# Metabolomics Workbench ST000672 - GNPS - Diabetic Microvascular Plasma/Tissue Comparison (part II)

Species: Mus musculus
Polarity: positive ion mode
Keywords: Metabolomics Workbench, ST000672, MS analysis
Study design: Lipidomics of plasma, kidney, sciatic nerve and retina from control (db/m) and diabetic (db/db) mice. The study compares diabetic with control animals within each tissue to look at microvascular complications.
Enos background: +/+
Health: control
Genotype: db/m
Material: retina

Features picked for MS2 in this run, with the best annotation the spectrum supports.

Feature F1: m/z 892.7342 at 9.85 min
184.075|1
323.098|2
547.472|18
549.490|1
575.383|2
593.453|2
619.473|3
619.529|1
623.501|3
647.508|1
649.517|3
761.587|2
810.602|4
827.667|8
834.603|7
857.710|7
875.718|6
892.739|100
[M+NH4]+ of TG 54:8, C57H94O6 (rule-based lipid annotation). Sum composition; the individual chains are not resolved.
Annotated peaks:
892.739: C57H98NO6+ precursor
875.718: C57H95O6+ (loss of NH3)
649.517: C43H69O4+
647.508: C43H67O4+
623.501: C41H67O4+
619.529: C39H71O5+
619.473: C41H63O4+
593.453: C39H61O4+
549.490: C35H65O4+
547.472: C35H63O4+

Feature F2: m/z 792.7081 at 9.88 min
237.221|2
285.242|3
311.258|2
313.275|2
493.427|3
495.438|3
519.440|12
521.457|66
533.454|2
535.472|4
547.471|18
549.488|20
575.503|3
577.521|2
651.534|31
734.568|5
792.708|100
triacylglycerol; TG 46:2; C49H90O6; [M+NH4]+.
Annotated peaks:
792.708: C49H94NO6+ precursor
575.503: C37H67O4+
549.488: C35H65O4+
547.471: C35H63O4+
535.472: C34H63O4+
521.457: C33H61O4+
519.440: C33H59O4+
495.438: C31H59O4+
493.427: C31H57O4+

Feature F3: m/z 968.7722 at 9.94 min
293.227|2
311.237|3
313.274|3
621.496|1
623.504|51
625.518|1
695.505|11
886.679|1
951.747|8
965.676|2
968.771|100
[M+NH4]+ of TG 60:12, C63H98O6 (rule-based lipid annotation). Sum composition; the individual chains are not resolved.
Annotated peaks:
968.771: C63H102NO6+ precursor
951.747: C63H99O6+ (loss of NH3)
695.505: C47H67O4+
623.504: C41H67O4+
313.274: C19H37O3+
311.237: C22H31O+
293.227: C22H29+
